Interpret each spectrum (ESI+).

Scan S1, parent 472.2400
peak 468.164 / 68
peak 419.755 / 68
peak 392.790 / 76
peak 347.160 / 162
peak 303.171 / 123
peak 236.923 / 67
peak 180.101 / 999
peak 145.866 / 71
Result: Unknown. Retention 227 s.

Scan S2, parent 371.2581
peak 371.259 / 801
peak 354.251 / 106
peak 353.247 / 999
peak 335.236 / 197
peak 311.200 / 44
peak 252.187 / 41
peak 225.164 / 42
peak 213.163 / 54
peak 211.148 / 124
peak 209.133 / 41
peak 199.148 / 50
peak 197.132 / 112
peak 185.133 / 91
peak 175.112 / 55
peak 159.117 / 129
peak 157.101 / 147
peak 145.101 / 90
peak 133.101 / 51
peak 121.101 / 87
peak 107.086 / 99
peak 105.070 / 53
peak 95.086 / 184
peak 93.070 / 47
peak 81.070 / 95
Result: Level 3: related to the [M+H-2H2O]+ ion of Cygnocholic acid, CC(CCC(=O)O)C1CC(O)C2C3C(O)CC4CC(O)CCC4(C)C3CCC12C, with -H2 (-2.0157 Da). Ion formula C24H35O3+. Treat the relationship as a lead only. Retention 235 s.
Peak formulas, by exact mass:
  93.070 C7H9+
  95.086 C7H11+
  105.070 C8H9+
  107.086 C8H11+
  121.101 C9H13+
  133.101 C10H13+
  145.101 C11H13+
  157.101 C12H13+
  159.117 C12H15+
  175.112 C12H15O+
  185.133 C14H17+
  197.132 C15H17+
  199.148 C15H19+
  209.133 C16H17+
  211.148 C16H19+
  213.163 C16H21+
  225.164 C17H21+
  311.200 C21H27O2+ (loss of C3H8O)
  335.236 C24H31O+ (loss of 2 H2O)
  353.247 C24H33O2+ (loss of H2O)
  371.259 C24H35O3+ (precursor)

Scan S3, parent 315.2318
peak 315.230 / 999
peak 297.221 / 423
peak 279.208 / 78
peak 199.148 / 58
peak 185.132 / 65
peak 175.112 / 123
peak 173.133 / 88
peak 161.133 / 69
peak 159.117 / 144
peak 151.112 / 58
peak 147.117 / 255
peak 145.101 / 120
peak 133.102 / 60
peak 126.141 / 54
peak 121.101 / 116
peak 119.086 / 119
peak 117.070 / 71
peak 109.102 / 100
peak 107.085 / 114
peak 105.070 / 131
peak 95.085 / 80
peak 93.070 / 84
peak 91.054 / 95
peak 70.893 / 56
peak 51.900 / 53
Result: Composition C21H31O2+; not identified further. Class: Steroids and steroid derivatives. Confidence 1.00. Retention 237 s.
Peak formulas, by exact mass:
  91.054 C7H7+
  93.070 C7H9+
  95.085 C7H11+
  105.070 C8H9+
  107.085 C8H11+
  109.102 C8H13+
  117.070 C9H9+
  119.086 C9H11+
  121.101 C9H13+
  133.102 C10H13+
  145.101 C11H13+
  147.117 C11H15+
  151.112 C10H15O+
  159.117 C12H15+
  161.133 C12H17+
  173.133 C13H17+
  175.112 C12H15O+
  185.132 C14H17+
  199.148 C15H19+
  297.221 C21H29O+ (loss of H2O)
  315.230 C21H31O2+ (precursor)

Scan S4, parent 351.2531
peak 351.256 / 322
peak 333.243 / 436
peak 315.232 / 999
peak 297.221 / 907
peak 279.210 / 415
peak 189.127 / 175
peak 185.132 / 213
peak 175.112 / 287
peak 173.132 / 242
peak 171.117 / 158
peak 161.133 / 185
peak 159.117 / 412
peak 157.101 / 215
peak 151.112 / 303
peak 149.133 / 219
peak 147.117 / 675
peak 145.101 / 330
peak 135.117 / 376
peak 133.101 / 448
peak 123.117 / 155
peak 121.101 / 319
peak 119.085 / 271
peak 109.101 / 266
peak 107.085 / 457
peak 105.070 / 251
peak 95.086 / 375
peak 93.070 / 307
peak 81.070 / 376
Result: C21H35O4+; most likely C21H34O4 as [M+H]+. No structure assigned. Class: Steroids and steroid derivatives. Confidence 0.95. Retention 237 s.
Peak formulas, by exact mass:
  81.070 C6H9+
  93.070 C7H9+
  95.086 C7H11+
  105.070 C8H9+
  107.085 C8H11+
  109.101 C8H13+
  119.085 C9H11+
  121.101 C9H13+
  123.117 C9H15+
  133.101 C10H13+
  135.117 C10H15+
  145.101 C11H13+
  147.117 C11H15+
  149.133 C11H17+
  151.112 C10H15O+
  157.101 C12H13+
  159.117 C12H15+
  161.133 C12H17+
  171.117 C13H15+
  173.132 C13H17+
  175.112 C12H15O+
  185.132 C14H17+
  189.127 C13H17O+
  279.210 C21H27+ (loss of H8O4)
  297.221 C21H29O+ (loss of 3 H2O)
  315.232 C21H31O2+ (loss of 2 H2O)
  333.243 C21H33O3+ (loss of H2O)
  351.256 C21H35O4+ (precursor)
Chance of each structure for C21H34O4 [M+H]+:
  3alpha,20alpha,21-Trihydroxy-5beta-pregnane-11-one, CC12CC(=O)C3C(CCC4CC(O)CCC43C)C1CCC2C(O)CO, p=30%
  Pregnanetriolone, CC(O)C1(O)CCC2C3CCC4CC(O)CCC4(C)C3C(=O)CC21C, p=7%
  other, p=63%

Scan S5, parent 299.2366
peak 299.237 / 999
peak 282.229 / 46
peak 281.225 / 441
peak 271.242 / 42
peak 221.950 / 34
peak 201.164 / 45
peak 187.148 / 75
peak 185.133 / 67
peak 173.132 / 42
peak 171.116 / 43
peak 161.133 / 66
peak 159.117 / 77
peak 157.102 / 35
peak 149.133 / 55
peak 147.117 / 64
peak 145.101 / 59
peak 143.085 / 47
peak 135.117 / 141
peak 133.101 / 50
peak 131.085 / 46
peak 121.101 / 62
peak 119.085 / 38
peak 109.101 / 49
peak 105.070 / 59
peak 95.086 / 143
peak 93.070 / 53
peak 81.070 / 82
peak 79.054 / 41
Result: Composition C21H31O+; not identified further. Class: Steroids and steroid derivatives. Confidence 1.00. Retention 242 s.
Peak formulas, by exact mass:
  79.054 C6H7+
  81.070 C6H9+
  93.070 C7H9+
  95.086 C7H11+
  105.070 C8H9+
  109.101 C8H13+
  119.085 C9H11+
  121.101 C9H13+
  131.085 C10H11+
  133.101 C10H13+
  135.117 C10H15+
  143.085 C11H11+
  145.101 C11H13+
  147.117 C11H15+
  149.133 C11H17+
  159.117 C12H15+
  161.133 C12H17+
  173.132 C13H17+
  185.133 C14H17+
  187.148 C14H19+
  201.164 C15H21+ (loss of C6H10O)
  271.242 C20H31+ (loss of CO)
  281.225 C21H29+ (loss of H2O)
  299.237 C21H31O+ (precursor)

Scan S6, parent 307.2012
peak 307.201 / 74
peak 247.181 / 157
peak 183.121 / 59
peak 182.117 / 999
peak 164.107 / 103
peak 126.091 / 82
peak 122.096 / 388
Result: Tentative composition C17H27N2O3+. Confidence 0.51. Retention 246 s.
Peak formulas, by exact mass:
  122.096 C8H12N+
  126.091 C7H12NO+
  164.107 C10H14NO+
  182.117 C10H16NO2+
  247.181 C15H23N2O+ (loss of C2H4O2)
  307.201 C17H27N2O3+ (precursor)

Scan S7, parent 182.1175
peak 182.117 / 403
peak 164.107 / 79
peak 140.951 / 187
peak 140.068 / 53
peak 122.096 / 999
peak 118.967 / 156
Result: C10H16NO2+; most likely C10H15NO2 as [M+H]+. No structure assigned. Confidence 0.98. Retention 246 s.
Peak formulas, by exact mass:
  122.096 C8H12N+ (loss of C2H4O2)
  164.107 C10H14NO+ (loss of H2O)
  182.117 C10H16NO2+ (precursor)

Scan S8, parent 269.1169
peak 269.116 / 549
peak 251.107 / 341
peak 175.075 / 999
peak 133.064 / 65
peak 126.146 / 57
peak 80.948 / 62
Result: Composition C17H17O3+; not identified further. Confidence 0.99. Retention 246 s.
Peak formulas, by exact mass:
  133.064 C9H9O+
  175.075 C11H11O2+ (loss of C6H6O)
  251.107 C17H15O2+ (loss of H2O)
  269.116 C17H17O3+ (precursor)

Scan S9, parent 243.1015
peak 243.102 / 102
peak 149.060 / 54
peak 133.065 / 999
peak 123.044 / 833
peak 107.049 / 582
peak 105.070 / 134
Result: Neutral formula C15H14O3 ([M+H]+); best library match Equol, SMILES Oc1ccc(C2COc3cc(O)ccc3C2)cc1. Belongs to Isoflavonoids. Retention 250 s.
Peak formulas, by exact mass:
  105.070 C8H9+
  107.049 C7H7O+ hydroxybenzyl
  123.044 C7H7O2+
  133.065 C9H9O+
  149.060 C9H9O2+ (loss of C6H6O)
  243.102 C15H15O3+ (precursor)

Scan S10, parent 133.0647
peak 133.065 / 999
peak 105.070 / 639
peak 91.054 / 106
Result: Composition C9H9O+; not identified further. Confidence 1.00. Retention 253 s.
Peak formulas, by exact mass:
  91.054 C7H7+ (loss of C2H2O)
  105.070 C8H9+ (loss of CO)
  133.065 C9H9O+ (precursor)

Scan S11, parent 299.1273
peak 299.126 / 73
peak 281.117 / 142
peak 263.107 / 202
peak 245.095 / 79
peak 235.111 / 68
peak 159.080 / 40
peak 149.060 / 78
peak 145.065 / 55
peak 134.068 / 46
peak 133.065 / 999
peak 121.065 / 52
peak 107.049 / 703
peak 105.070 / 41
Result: Enterolactone, C18H18O4, [M+H]+, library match (level 2). SMILES O=C1OCC(Cc2cccc(O)c2)C1Cc1cccc(O)c1. Compound class: Lignans, neolignans and related compounds / Furanoid lignans. Retention 254 s.
Peak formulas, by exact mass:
  105.070 C8H9+
  107.049 C7H7O+
  121.065 C8H9O+
  133.065 C9H9O+
  145.065 C10H9O+
  149.060 C9H9O2+
  159.080 C11H11O+
  235.111 C17H15O+ (loss of CH2O2 + H2O)
  245.095 C18H13O+ (loss of 3 H2O)
  263.107 C18H15O2+ (loss of 2 H2O)
  281.117 C18H17O3+ (loss of H2O)
  299.126 C18H19O4+ (precursor)

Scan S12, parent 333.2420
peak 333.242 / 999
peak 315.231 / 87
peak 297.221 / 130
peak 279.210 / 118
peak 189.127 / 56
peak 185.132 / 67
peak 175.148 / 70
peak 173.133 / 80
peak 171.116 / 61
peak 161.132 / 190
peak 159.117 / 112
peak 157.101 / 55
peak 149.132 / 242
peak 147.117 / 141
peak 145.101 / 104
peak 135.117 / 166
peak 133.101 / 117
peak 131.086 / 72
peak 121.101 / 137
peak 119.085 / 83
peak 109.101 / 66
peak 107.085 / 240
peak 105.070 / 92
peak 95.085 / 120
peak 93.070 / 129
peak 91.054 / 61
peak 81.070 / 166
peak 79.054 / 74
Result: C21H33O3+; most likely C21H32O3 as [M+H]+. No structure assigned. Class: Steroids and steroid derivatives. Confidence 0.94. Retention 254 s.
Peak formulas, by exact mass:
  79.054 C6H7+
  81.070 C6H9+
  91.054 C7H7+
  93.070 C7H9+
  95.085 C7H11+
  105.070 C8H9+
  107.085 C8H11+
  109.101 C8H13+
  119.085 C9H11+
  121.101 C9H13+
  131.086 C10H11+
  133.101 C10H13+
  135.117 C10H15+
  145.101 C11H13+
  147.117 C11H15+
  149.132 C11H17+
  157.101 C12H13+
  159.117 C12H15+
  161.132 C12H17+
  171.116 C13H15+
  173.133 C13H17+
  175.148 C13H19+
  185.132 C14H17+
  189.127 C13H17O+
  279.210 C21H27+ (loss of 3 H2O)
  297.221 C21H29O+ (loss of 2 H2O)
  315.231 C21H31O2+ (loss of H2O)
  333.242 C21H33O3+ (precursor)
Chance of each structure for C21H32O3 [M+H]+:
  CC12CCC(O)CC1CCC1C2CCC2(C)C(=CC=O)CCC12O, p=9%
  CC12CCC3C(CCC4CC(O)CCC43C)C1CC=C2C(=O)CO (in silico), p=7%
  CC(=O)C1=CC(O)C2C3CCC4CC(O)CCC4(C)C3CCC12C, p=6%
  Alfaxalone, CC(=O)C1CCC2C3CCC4CC(O)CCC4(C)C3C(=O)CC12C, p=6%
  CC(=O)C12OC1CC1C3CCC4CC(O)CCC4(C)C3CCC12C, p=3%
  other, p=69%

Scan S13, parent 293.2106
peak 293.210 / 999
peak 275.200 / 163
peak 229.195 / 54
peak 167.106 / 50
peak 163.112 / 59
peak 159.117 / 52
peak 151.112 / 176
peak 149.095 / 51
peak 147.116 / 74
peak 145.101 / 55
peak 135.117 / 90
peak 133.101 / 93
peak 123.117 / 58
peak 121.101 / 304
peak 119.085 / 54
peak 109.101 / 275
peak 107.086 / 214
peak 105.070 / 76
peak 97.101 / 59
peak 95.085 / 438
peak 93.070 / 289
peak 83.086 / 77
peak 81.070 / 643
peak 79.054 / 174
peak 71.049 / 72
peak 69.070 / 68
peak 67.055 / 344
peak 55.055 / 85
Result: Composition C18H29O3+; not identified further. Class: Fatty Acyls. Confidence 1.00. Retention 256 s.
Peak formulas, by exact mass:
  55.055 C4H7+
  67.055 C5H7+
  69.070 C5H9+
  71.049 C4H7O+
  79.054 C6H7+
  81.070 C6H9+
  83.086 C6H11+
  93.070 C7H9+
  95.085 C7H11+
  97.101 C7H13+
  105.070 C8H9+
  107.086 C8H11+
  109.101 C8H13+
  119.085 C9H11+
  121.101 C9H13+
  123.117 C9H15+
  133.101 C10H13+
  135.117 C10H15+
  145.101 C11H13+
  147.116 C11H15+
  149.095 C10H13O+
  151.112 C10H15O+
  159.117 C12H15+
  163.112 C11H15O+
  167.106 C10H15O2+
  229.195 C17H25+ (loss of CH2O2 + H2O)
  275.200 C18H27O2+ (loss of H2O)
  293.210 C18H29O3+ (precursor)

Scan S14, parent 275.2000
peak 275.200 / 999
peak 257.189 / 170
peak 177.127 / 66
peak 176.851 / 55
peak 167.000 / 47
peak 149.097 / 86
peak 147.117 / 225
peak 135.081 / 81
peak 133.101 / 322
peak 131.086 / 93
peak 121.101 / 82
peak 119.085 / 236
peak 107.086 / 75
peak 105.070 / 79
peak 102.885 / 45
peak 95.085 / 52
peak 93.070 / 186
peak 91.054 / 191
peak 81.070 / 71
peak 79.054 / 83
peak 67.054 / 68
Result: Composition C18H27O2+; not identified further. Class: Fatty Acyls. Confidence 1.00. Retention 257 s.
Peak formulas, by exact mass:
  67.054 C5H7+
  79.054 C6H7+
  81.070 C6H9+
  91.054 C7H7+
  93.070 C7H9+
  95.085 C7H11+
  105.070 C8H9+
  107.086 C8H11+
  119.085 C9H11+
  121.101 C9H13+
  131.086 C10H11+
  133.101 C10H13+
  135.081 C9H11O+
  147.117 C11H15+
  149.097 C10H13O+
  177.127 C12H17O+ (loss of C6H10O)
  275.200 C18H27O2+ (precursor)

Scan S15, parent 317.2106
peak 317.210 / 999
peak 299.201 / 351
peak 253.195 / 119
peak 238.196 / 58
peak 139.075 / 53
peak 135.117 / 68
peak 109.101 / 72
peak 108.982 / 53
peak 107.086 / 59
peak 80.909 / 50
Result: Composition C20H29O3+; not identified further. Confidence 0.99. Retention 260 s.
Peak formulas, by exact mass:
  107.086 C8H11+
  109.101 C8H13+
  135.117 C10H15+
  139.075 C8H11O2+
  253.195 C19H25+ (loss of CH2O2 + H2O)
  299.201 C20H27O2+ (loss of H2O)
  317.210 C20H29O3+ (precursor)
Chance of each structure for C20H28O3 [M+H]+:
  CC1=CCCC2(C)OC2CCC(C)=CC2OC(=O)C(C)=C2CC1, p=25%
  Hardwickic acid, CC1CCC2(C)C(C(=O)O)=CCCC2C1(C)CCc1ccoc1, p=5%
  Rosenonolactone, C=CC1(C)CCC2(C)C(C1)C(=O)CC1C3(C)CCCC12OC3=O, p=4%
  C=C1CCC2C(C=O)C(C3(C)CC4CCC3C(=O)O4)CCC12C, p=4%
  CC(C)c1ccc2c(c1)C(O)CC1C(C)(C(=O)O)CCCC21C, p=4%
  other, p=58%

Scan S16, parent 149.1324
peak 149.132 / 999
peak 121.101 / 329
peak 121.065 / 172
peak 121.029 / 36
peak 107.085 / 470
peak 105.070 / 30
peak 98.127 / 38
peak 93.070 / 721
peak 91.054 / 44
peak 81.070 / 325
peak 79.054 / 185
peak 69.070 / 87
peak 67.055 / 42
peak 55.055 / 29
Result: Composition C11H17+; not identified further. Confidence 1.00. Retention 264 s.
Peak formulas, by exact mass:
  55.055 C4H7+ (loss of C7H10)
  67.055 C5H7+ (loss of C6H10)
  69.070 C5H9+ (loss of C6H8)
  79.054 C6H7+ (loss of C5H10)
  81.070 C6H9+ (loss of C5H8)
  91.054 C7H7+ (loss of C4H10)
  93.070 C7H9+ (loss of C4H8)
  105.070 C8H9+ (loss of C3H8)
  107.085 C8H11+ (loss of C3H6)
  121.101 C9H13+ (loss of C2H4)
  149.132 C11H17+ (precursor)

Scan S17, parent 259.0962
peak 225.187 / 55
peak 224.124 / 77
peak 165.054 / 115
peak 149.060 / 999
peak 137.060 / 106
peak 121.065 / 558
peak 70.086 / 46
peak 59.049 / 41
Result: Composition C15H15O4+; not identified further. Class: Stilbenes. Confidence 1.00. Retention 266 s.
Peak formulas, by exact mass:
  59.049 C3H7O+
  121.065 C8H9O+
  137.060 C8H9O2+
  149.060 C9H9O2+
  165.054 C9H9O3+ (loss of C6H6O)

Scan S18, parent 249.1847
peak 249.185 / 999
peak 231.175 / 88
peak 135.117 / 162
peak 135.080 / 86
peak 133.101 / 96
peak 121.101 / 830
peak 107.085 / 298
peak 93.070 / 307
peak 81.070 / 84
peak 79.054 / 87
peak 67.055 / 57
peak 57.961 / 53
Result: Composition C16H25O2+; not identified further. Confidence 1.00. Retention 266 s.
Peak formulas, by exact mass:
  67.055 C5H7+
  79.054 C6H7+
  81.070 C6H9+
  93.070 C7H9+
  107.085 C8H11+
  121.101 C9H13+
  133.101 C10H13+
  135.080 C9H11O+
  135.117 C10H15+
  231.175 C16H23O+ (loss of H2O)
  249.185 C16H25O2+ (precursor)

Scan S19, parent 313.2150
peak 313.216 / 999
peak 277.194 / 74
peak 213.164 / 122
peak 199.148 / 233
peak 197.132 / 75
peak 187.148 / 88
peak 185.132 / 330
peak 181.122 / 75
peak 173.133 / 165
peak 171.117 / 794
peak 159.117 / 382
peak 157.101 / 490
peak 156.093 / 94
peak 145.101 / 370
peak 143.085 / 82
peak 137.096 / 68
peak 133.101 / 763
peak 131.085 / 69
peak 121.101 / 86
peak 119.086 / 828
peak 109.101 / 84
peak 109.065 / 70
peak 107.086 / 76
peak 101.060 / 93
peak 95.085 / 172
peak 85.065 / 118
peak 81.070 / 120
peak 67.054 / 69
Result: Tentative composition C21H29O2+. Confidence 0.81. Retention 269 s.
Peak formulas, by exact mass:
  67.054 C5H7+
  81.070 C6H9+
  85.065 C5H9O+
  95.085 C7H11+
  101.060 C5H9O2+
  107.086 C8H11+
  109.065 C7H9O+
  109.101 C8H13+
  119.086 C9H11+
  121.101 C9H13+
  131.085 C10H11+
  133.101 C10H13+
  137.096 C9H13O+
  143.085 C11H11+
  145.101 C11H13+
  156.093 C12H12+•
  157.101 C12H13+
  159.117 C12H15+
  171.117 C13H15+
  173.133 C13H17+
  181.122 C11H17O2+
  185.132 C14H17+
  187.148 C14H19+
  197.132 C15H17+
  199.148 C15H19+
  213.164 C16H21+
  277.194 C21H25+ (loss of 2 H2O)
  313.216 C21H29O2+ (precursor)

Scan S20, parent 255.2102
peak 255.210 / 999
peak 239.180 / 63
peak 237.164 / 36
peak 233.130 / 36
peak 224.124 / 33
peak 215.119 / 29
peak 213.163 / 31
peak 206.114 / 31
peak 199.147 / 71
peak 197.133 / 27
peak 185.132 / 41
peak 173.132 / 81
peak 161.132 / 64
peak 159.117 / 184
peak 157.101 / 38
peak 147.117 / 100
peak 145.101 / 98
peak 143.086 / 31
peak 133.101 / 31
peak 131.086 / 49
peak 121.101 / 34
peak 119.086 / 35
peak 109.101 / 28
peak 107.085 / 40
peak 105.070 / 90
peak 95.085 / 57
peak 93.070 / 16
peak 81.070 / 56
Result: Composition C19H27+; not identified further. Confidence 0.96. Retention 270 s.
Peak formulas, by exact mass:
  81.070 C6H9+
  93.070 C7H9+
  95.085 C7H11+
  105.070 C8H9+
  107.085 C8H11+
  109.101 C8H13+
  119.086 C9H11+
  121.101 C9H13+
  131.086 C10H11+
  133.101 C10H13+
  143.086 C11H11+
  145.101 C11H13+
  147.117 C11H15+
  157.101 C12H13+ (loss of C7H14)
  159.117 C12H15+ (loss of C7H12)
  161.132 C12H17+ (loss of C7H10)
  173.132 C13H17+ (loss of C6H10)
  185.132 C14H17+ (loss of C5H10)
  197.133 C15H17+ (loss of C4H10)
  199.147 C15H19+ (loss of C4H8)
  213.163 C16H21+ (loss of C3H6)
  239.180 C18H23+ (loss of CH4)
  255.210 C19H27+ (precursor)
Chance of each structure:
  Androsterone, CC12CCC3C(CCC4CC(O)CCC43C)C1CCC2=O as [M+H-2H2O]+, p=17%
  CC12CCCC1C1=CC=C3C=CCCC3(C)C1CC2 as [M+H]+, p=16%
  other, p=67%

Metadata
Organism or sample type: Rattus
Mass spectrometer: Q Exactive
Preparation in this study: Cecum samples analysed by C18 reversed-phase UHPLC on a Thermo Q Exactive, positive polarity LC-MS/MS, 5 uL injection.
Material: cecum
Method: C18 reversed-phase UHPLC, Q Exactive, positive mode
Dataset: SEED - Rat Cecum
